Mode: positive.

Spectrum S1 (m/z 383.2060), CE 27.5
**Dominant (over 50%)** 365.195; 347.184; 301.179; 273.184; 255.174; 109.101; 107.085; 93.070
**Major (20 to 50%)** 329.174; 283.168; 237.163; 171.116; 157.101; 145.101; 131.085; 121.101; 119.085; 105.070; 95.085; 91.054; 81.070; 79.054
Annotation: Ion formula C20H31O7+; adduct and structure open.
Fragment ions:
  79.054 = C6H7+
  81.070 = C6H9+
  91.054 = C7H7+
  93.070 = C7H9+
  95.085 = C7H11+
  105.070 = C8H9+
  107.085 = C8H11+
  109.101 = C8H13+
  119.085 = C9H11+
  121.101 = C9H13+
  131.085 = C10H11+
  145.101 = C11H13+
  157.101 = C12H13+
  171.116 = C13H15+
  237.163 = C18H21+ (loss of C2H10O7)
  255.174 = C18H23O+ (loss of C2H8O6)
  273.184 = C18H25O2+ (loss of C2H6O5)
  283.168 = C19H23O2+ (loss of CH8O5)
  301.179 = C19H25O3+ (loss of CH6O4)
  329.174 = C20H25O4+ (loss of 3 H2O)
  347.184 = C20H27O5+ (loss of 2 H2O)
  365.195 = C20H29O6+ (loss of H2O)

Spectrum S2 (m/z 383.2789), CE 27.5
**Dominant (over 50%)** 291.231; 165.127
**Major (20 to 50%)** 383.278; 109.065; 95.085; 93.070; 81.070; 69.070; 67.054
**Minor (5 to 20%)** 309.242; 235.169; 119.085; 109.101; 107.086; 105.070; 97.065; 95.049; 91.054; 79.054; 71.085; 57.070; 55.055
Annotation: Likely formula C22H38O5 ([M+H]+, ion C22H39O5+).
Fragment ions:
  55.055 = C4H7+
  57.070 = C4H9+
  67.054 = C5H7+
  69.070 = C5H9+
  71.085 = C5H11+
  79.054 = C6H7+
  81.070 = C6H9+
  91.054 = C7H7+
  93.070 = C7H9+
  95.049 = C6H7O+
  95.085 = C7H11+
  97.065 = C6H9O+
  105.070 = C8H9+
  107.086 = C8H11+
  109.065 = C7H9O+
  109.101 = C8H13+
  119.085 = C9H11+
  165.127 = C11H17O+
  235.169 = C15H23O2+ (loss of C7H16O3)
  291.231 = C19H31O2+ (loss of C3H8O3)
  309.242 = C19H33O3+ (loss of C3H6O2)
  383.278 = precursor

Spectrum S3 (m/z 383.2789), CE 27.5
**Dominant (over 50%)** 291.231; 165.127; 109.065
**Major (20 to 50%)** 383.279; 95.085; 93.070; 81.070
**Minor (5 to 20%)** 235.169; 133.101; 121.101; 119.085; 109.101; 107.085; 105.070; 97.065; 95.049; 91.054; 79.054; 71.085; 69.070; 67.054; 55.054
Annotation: Likely formula C22H38O5 ([M+H]+, ion C22H39O5+). Likely class: Fatty Acyls.
Chance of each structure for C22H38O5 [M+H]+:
  CCCCCc1cc(C)c(CCCCCCCCC(=O)OCC(O)CO)o1 (in silico), p=8%
  CCCCc1oc(CCCCCCCCC(=O)OCC(O)CO)c(C)c1C (in silico), p=4%
  not listed, p=88%
Fragment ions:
  55.054 = C4H7+
  67.054 = C5H7+
  69.070 = C5H9+
  71.085 = C5H11+
  79.054 = C6H7+
  81.070 = C6H9+
  91.054 = C7H7+
  93.070 = C7H9+
  95.049 = C6H7O+
  95.085 = C7H11+
  97.065 = C6H9O+
  105.070 = C8H9+
  107.085 = C8H11+
  109.065 = C7H9O+
  109.101 = C8H13+
  119.085 = C9H11+
  121.101 = C9H13+
  133.101 = C10H13+
  165.127 = C11H17O+
  235.169 = C15H23O2+ (loss of C7H16O3)
  291.231 = C19H31O2+ (loss of C3H8O3)
  383.279 = precursor

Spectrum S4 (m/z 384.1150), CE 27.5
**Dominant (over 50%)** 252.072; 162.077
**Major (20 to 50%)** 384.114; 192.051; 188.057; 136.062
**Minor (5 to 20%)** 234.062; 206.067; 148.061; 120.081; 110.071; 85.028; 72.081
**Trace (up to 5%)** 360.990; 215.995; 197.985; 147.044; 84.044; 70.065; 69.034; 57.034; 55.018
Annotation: Putatively S-N6-succinyladenosine (C14H17N5O8, [M+H]+): O=C(O)CC(Nc1ncnc2c1ncn2C1OC(CO)C(O)C1O)C(=O)O. Class: Nucleosides, nucleotides, and analogues / Purine nucleosides.
Fragment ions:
  85.028 = C4H5O2+
  136.062 = C5H6N5+ protonated adenine
  148.061 = C6H6N5+
  162.077 = C7H8N5+
  188.057 = C8H6N5O+ (loss of C6H12O7)
  192.051 = C7H6N5O2+ (loss of C7H12O6)
  206.067 = C8H8N5O2+ (loss of C6H10O6)
  234.062 = C9H8N5O3+ (loss of C5H10O5)
  252.072 = C9H10N5O4+ from *n1cnc2c(NC(CC(=O)O)C(=O)O)ncnc21
  384.114 = precursor

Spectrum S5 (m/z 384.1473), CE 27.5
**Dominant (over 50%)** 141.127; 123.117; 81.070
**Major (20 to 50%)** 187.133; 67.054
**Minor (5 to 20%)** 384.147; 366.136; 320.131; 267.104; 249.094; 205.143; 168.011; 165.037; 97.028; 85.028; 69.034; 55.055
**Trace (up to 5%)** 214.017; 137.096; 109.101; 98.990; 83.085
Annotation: Ion formula C18H26NO6S+; adduct and structure open.
Fragment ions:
  55.055 = C4H7+
  67.054 = C5H7+
  69.034 = C4H5O+
  81.070 = C6H9+
  83.085 = C6H11+
  85.028 = C4H5O2+
  97.028 = C5H5O2+
  98.990 = C4H3OS+
  123.117 = C9H15+
  137.096 = C9H13O+
  141.127 = C9H17O+
  165.037 = C9H9OS+
  168.011 = C7H6NO2S+
  187.133 = C10H19O3+ (loss of C8H7NO3S)
  205.143 = C10H21O4+ (loss of C8H5NO2S)
  214.017 = C8H8NO4S+ (loss of C10H18O2)
  249.094 = C14H17O2S+ (loss of C4H9NO4)
  267.104 = C14H19O3S+ (loss of C4H7NO3)
  320.131 = C17H22NO3S+ (loss of CH2O2 + H2O)
  366.136 = C18H24NO5S+ (loss of H2O)
  384.147 = precursor

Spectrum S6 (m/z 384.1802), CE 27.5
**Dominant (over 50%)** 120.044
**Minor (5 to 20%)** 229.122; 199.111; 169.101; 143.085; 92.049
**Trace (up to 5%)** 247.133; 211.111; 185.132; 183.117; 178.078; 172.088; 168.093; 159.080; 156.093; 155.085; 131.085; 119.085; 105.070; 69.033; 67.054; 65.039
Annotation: Ion formula C22H26NO5+; adduct and structure open.
Fragment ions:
  92.049 = C6H6N+
  120.044 = C7H6NO+
  131.085 = C10H11+
  143.085 = C11H11+
  169.101 = C13H13+
  199.111 = C14H15O+ (loss of C8H11NO4)
  229.122 = C15H17O2+ (loss of C7H9NO3)

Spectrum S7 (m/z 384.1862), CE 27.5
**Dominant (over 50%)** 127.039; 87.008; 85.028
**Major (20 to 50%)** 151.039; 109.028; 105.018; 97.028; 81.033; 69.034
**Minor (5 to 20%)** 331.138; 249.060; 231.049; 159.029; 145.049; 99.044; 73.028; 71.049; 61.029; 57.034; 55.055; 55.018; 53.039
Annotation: Likely formula C15H26O10 ([M+NH4]+, ion C15H30NO10+). Likely class: Organooxygen compounds.
Chance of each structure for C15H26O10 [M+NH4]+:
  CCCCOCCOC1OC(COC(=O)CC(=O)O)C(O)C(O)C1O (in silico), p=19%
  not listed, p=81%
Fragment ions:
  53.039 = C4H5+
  55.018 = C3H3O+
  55.055 = C4H7+
  57.034 = C3H5O+
  61.029 = C2H5O2+
  69.034 = C4H5O+
  71.049 = C4H7O+
  73.028 = C3H5O2+
  81.033 = C5H5O+
  85.028 = C4H5O2+
  87.008 = C3H3O3+
  97.028 = C5H5O2+
  99.044 = C5H7O2+
  105.018 = C3H5O4+
  109.028 = C6H5O2+
  127.039 = C6H7O3+
  145.049 = C6H9O4+
  151.039 = C8H7O3+
  159.029 = C6H7O5+
  331.138 = C15H23O8+ (loss of 2 H2O + NH3)

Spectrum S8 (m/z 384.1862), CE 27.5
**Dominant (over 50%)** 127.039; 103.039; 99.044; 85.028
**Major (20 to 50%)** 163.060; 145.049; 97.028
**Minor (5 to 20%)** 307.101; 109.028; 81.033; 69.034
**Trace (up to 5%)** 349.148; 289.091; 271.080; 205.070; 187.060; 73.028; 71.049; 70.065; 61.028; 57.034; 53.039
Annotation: Likely formula C15H26O10 ([M+NH4]+, ion C15H30NO10+). Likely class: Saccharolipids.
Chance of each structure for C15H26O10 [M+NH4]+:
  CC(C)OC1OC(COC(=O)CC(C)(O)CC(=O)O)C(O)C(O)C1O, p=22%
  CC(C)OC1OC(CO)C(OC(=O)CC(C)(O)CC(=O)O)C(O)C1O, p=13%
  not listed, p=65%
Fragment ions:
  69.034 = C4H5O+
  71.049 = C4H7O+
  81.033 = C5H5O+
  85.028 = C4H5O2+
  97.028 = C5H5O2+
  99.044 = C5H7O2+
  103.039 = C4H7O3+
  109.028 = C6H5O2+
  127.039 = C6H7O3+
  145.049 = C6H9O4+
  163.060 = C6H11O5+
  307.101 = C12H19O9+ (loss of C3H11NO)

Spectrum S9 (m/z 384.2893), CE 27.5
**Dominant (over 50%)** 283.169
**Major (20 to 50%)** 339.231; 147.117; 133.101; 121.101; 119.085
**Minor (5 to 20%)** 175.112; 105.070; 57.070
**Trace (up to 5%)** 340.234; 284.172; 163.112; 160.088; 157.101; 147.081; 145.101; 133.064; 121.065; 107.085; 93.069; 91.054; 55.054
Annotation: Ion formula C25H38NO2+; adduct and structure open. Likely class: Benzene and substituted derivatives.
Fragment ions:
  57.070 = C4H9+
  105.070 = C8H9+
  119.085 = C9H11+
  121.065 = C8H9O+
  121.101 = C9H13+
  133.101 = C10H13+
  147.117 = C11H15+
  175.112 = C12H15O+
  283.169 = C19H23O2+ (loss of C6H15N)
  339.231 = C23H31O2+ (loss of C2H7N)

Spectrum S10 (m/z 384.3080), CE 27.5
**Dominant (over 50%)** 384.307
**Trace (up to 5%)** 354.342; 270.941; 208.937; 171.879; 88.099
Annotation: Not annotated.

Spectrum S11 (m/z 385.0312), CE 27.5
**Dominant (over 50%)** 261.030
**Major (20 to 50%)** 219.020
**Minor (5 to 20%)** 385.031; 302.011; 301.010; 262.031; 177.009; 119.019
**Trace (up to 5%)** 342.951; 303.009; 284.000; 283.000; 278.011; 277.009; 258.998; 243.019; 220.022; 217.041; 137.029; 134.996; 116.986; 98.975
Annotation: Unassigned.

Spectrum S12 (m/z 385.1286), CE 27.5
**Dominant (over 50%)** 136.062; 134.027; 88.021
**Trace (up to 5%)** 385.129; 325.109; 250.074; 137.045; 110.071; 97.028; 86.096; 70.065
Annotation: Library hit: S-adenosylhomocysteine; C14H20N6O5S; [M+H]+; Nc1ncnc2c1ncn2C1OC(CSCCC(N)C(=O)O)C(O)C1O.
Fragment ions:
  88.021 = C3H6NS+
  97.028 = C5H5O2+
  134.027 = C4H8NO2S+ from *SCCC(N)C(=O)O
  136.062 = C5H6N5+ protonated adenine
  385.129 = precursor

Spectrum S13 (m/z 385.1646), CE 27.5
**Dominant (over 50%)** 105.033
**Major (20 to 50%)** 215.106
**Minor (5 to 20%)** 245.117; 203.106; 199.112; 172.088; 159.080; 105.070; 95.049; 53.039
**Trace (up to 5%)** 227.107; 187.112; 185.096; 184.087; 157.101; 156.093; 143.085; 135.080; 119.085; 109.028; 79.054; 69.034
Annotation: Best ion formula, uncertain: C22H25O6+.
Fragment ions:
  53.039 = C4H5+
  95.049 = C6H7O+
  105.033 = C7H5O+
  105.070 = C8H9+
  159.080 = C11H11O+
  199.112 = C14H15O+ (loss of C8H10O5)
  203.106 = C13H15O2+ (loss of C9H10O4)
  215.106 = C14H15O2+ (loss of C8H10O4)
  245.117 = C15H17O3+ (loss of C7H8O3)

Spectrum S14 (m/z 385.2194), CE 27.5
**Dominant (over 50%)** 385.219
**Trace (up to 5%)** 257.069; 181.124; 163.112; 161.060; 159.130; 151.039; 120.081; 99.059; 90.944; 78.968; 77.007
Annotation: Unknown.

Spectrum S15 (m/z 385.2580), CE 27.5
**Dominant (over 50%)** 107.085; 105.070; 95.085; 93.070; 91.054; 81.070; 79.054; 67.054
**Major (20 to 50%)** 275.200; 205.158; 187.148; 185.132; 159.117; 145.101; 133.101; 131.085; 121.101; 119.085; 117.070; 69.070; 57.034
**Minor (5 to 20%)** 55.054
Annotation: Ion formula C21H37O6+; adduct and structure open.
Fragment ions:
  55.054 = C4H7+
  57.034 = C3H5O+
  67.054 = C5H7+
  69.070 = C5H9+
  79.054 = C6H7+
  81.070 = C6H9+
  91.054 = C7H7+
  93.070 = C7H9+
  95.085 = C7H11+
  105.070 = C8H9+
  107.085 = C8H11+
  117.070 = C9H9+
  119.085 = C9H11+
  121.101 = C9H13+
  131.085 = C10H11+
  133.101 = C10H13+
  145.101 = C11H13+
  159.117 = C12H15+
  185.132 = C14H17+
  187.148 = C14H19+ (loss of C7H18O6)
  205.158 = C14H21O+ (loss of C7H16O5)
  275.200 = C18H27O2+ (loss of C3H10O4)

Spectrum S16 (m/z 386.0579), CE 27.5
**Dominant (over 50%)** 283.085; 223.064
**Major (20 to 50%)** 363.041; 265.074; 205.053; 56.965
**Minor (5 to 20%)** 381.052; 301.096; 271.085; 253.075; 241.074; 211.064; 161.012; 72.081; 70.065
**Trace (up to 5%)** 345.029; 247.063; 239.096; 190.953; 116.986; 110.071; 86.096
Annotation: Unknown.

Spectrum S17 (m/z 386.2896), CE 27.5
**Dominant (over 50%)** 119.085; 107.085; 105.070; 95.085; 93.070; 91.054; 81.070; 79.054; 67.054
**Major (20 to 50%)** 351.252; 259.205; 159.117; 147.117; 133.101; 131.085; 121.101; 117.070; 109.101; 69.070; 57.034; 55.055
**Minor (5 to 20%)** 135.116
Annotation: Ion formula C21H40NO5+; adduct and structure open. Likely class: Fatty Acyls.
Fragment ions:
  55.055 = C4H7+
  57.034 = C3H5O+
  67.054 = C5H7+
  69.070 = C5H9+
  79.054 = C6H7+
  81.070 = C6H9+
  91.054 = C7H7+
  93.070 = C7H9+
  95.085 = C7H11+
  105.070 = C8H9+
  107.085 = C8H11+
  109.101 = C8H13+
  117.070 = C9H9+
  119.085 = C9H11+
  121.101 = C9H13+
  131.085 = C10H11+
  133.101 = C10H13+
  135.116 = C10H15+
  147.117 = C11H15+
  159.117 = C12H15+
  259.205 = C18H27O+ (loss of C3H13NO4)
  351.252 = C21H35O4+ (loss of H2O + NH3)

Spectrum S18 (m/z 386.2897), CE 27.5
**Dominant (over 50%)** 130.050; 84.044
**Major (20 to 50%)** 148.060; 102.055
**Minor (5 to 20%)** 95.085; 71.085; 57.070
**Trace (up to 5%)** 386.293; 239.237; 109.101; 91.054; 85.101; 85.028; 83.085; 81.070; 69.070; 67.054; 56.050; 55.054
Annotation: C21H39NO5, [M+H]+, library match (level 2). SMILES CCCCCCCCCCCCCCCC(=O)NC(CCC(=O)O)C(=O)O Chain, branch and double-bond positions are not determined.
Fragment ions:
  55.054 = C4H7+
  56.050 = C3H6N+
  57.070 = C4H9+
  67.054 = C5H7+
  69.070 = C5H9+
  71.085 = C5H11+
  81.070 = C6H9+
  83.085 = C6H11+
  84.044 = C4H6NO+
  85.028 = C4H5O2+
  85.101 = C6H13+
  95.085 = C7H11+
  102.055 = C4H8NO2+
  109.101 = C8H13+
  130.050 = C5H8NO3+
  148.060 = C5H10NO4+
  386.293 = precursor

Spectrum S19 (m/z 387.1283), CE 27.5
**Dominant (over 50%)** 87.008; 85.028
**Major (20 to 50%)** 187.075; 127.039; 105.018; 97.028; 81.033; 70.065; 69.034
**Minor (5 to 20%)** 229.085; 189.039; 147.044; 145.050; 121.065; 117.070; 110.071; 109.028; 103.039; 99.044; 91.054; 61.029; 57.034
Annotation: C17H23O10+ fits the precursor and fragments; [M+H]+ of C17H22O10. Structure not assigned.
Fragment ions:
  57.034 = C3H5O+
  61.029 = C2H5O2+
  69.034 = C4H5O+
  81.033 = C5H5O+
  85.028 = C4H5O2+
  87.008 = C3H3O3+
  91.054 = C7H7+
  97.028 = C5H5O2+
  99.044 = C5H7O2+
  103.039 = C4H7O3+
  105.018 = C3H5O4+
  109.028 = C6H5O2+
  117.070 = C9H9+
  121.065 = C8H9O+
  127.039 = C6H7O3+
  145.050 = C6H9O4+
  147.044 = C9H7O2+
  187.075 = C12H11O2+
  189.039 = C7H9O6+ (loss of C10H14O4)
  229.085 = C14H13O3+ (loss of C3H10O7)

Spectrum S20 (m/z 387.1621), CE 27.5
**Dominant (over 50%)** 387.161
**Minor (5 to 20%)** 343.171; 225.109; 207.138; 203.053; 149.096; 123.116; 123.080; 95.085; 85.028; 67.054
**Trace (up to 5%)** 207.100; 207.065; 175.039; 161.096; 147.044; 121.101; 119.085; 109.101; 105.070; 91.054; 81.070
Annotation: Likely formula C16H28O9 ([M+Na]+, ion C16H28NaO9+).
Fragment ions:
  67.054 = C5H7+
  81.070 = C6H9+
  85.028 = C4H5O2+
  91.054 = C7H7+
  95.085 = C7H11+
  105.070 = C8H9+
  109.101 = C8H13+
  119.085 = C9H11+
  121.101 = C9H13+
  123.080 = C8H11O+
  123.116 = C9H15+
  147.044 = C9H7O2+
  149.096 = C10H13O+
  161.096 = C11H13O+
  175.039 = C10H7O3+
  203.053 = C6H12NaO6+ (loss of C10H16O3)
  207.065 = C11H11O4+ (loss of C5H17NaO5)
  207.100 = C10H16NaO3+ (loss of C6H12O6)
  207.138 = C13H19O2+ (loss of C3H9NaO7)
  225.109 = C10H18NaO4+ (loss of C6H10O5)
  343.171 = C15H28NaO7+ (loss of CO2)
  387.161 = precursor

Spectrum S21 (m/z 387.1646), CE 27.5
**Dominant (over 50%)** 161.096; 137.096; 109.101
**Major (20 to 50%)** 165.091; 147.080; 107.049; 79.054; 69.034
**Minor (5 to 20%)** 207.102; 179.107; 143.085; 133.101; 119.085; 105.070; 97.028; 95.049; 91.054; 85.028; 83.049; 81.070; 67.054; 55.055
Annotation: Ion formula C18H27O9+; adduct and structure open.
Fragment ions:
  55.055 = C4H7+
  67.054 = C5H7+
  69.034 = C4H5O+
  79.054 = C6H7+
  81.070 = C6H9+
  83.049 = C5H7O+
  85.028 = C4H5O2+
  91.054 = C7H7+
  95.049 = C6H7O+
  97.028 = C5H5O2+
  105.070 = C8H9+
  107.049 = C7H7O+
  109.101 = C8H13+
  119.085 = C9H11+
  133.101 = C10H13+
  137.096 = C9H13O+
  143.085 = C11H11+
  147.080 = C10H11O+
  161.096 = C11H13O+
  165.091 = C10H13O2+
  179.107 = C11H15O2+
  207.102 = C12H15O3+ (loss of C6H12O6)

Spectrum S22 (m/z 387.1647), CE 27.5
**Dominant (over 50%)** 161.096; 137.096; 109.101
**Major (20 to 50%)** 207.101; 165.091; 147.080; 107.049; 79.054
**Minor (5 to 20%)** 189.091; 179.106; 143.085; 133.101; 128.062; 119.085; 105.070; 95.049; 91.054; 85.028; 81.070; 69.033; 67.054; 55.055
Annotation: Ion formula C18H27O9+; adduct and structure open.
Fragment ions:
  55.055 = C4H7+
  67.054 = C5H7+
  69.033 = C4H5O+
  79.054 = C6H7+
  81.070 = C6H9+
  85.028 = C4H5O2+
  91.054 = C7H7+
  95.049 = C6H7O+
  105.070 = C8H9+
  107.049 = C7H7O+
  109.101 = C8H13+
  119.085 = C9H11+
  133.101 = C10H13+
  137.096 = C9H13O+
  143.085 = C11H11+
  147.080 = C10H11O+
  161.096 = C11H13O+
  165.091 = C10H13O2+
  179.106 = C11H15O2+
  189.091 = C12H13O2+ (loss of C6H14O7)
  207.101 = C12H15O3+ (loss of C6H12O6)

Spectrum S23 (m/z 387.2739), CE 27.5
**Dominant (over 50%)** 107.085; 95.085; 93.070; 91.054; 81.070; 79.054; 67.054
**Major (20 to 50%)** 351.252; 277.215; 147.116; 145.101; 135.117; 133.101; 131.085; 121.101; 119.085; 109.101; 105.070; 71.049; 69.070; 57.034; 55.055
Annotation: Likely formula C21H38O6 ([M+H]+, ion C21H39O6+).
Fragment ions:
  55.055 = C4H7+
  57.034 = C3H5O+
  67.054 = C5H7+
  69.070 = C5H9+
  71.049 = C4H7O+
  79.054 = C6H7+
  81.070 = C6H9+
  91.054 = C7H7+
  93.070 = C7H9+
  95.085 = C7H11+
  105.070 = C8H9+
  107.085 = C8H11+
  109.101 = C8H13+
  119.085 = C9H11+
  121.101 = C9H13+
  131.085 = C10H11+
  133.101 = C10H13+
  135.117 = C10H15+
  145.101 = C11H13+
  147.116 = C11H15+
  277.215 = C18H29O2+ (loss of C3H10O4)
  351.252 = C21H35O4+ (loss of 2 H2O)

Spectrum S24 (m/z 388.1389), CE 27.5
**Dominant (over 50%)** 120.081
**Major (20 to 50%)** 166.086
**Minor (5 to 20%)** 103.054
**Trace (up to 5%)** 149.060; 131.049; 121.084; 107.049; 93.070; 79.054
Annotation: Best ion formula, uncertain: C20H22NO7+. Likely class: Carboxylic acids and derivatives.
Fragment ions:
  103.054 = C8H7+
  120.081 = C8H10N+
  166.086 = C9H12NO2+

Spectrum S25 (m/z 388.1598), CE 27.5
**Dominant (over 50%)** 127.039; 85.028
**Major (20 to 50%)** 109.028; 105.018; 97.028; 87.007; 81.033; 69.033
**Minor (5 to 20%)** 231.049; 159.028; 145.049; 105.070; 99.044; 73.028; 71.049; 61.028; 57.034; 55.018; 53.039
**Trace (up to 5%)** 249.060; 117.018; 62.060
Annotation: Likely formula C17H22O9 ([M+NH4]+, ion C17H26NO9+).
Chance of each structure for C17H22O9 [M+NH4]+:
  O=C(O)CC(=O)OCC1OC(OCCc2ccccc2)C(O)C(O)C1O (in silico), p=15%
  not listed, p=85%
Fragment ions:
  53.039 = C4H5+
  55.018 = C3H3O+
  57.034 = C3H5O+
  61.028 = C2H5O2+
  69.033 = C4H5O+
  71.049 = C4H7O+
  73.028 = C3H5O2+
  81.033 = C5H5O+
  85.028 = C4H5O2+
  87.007 = C3H3O3+
  97.028 = C5H5O2+
  99.044 = C5H7O2+
  105.018 = C3H5O4+
  105.070 = C8H9+
  109.028 = C6H5O2+
  117.018 = C4H5O4+
  127.039 = C6H7O3+
  145.049 = C6H9O4+
  159.028 = C6H7O5+
  231.049 = C9H11O7+ (loss of C8H15NO2)
  249.060 = C9H13O8+ (loss of C8H13NO)

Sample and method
Species named by the depositors: Glycine max
Mass spectrometer: Q Exactive
Project: Reference metabolome of Glycine max, several tissues, redundant spectra removed
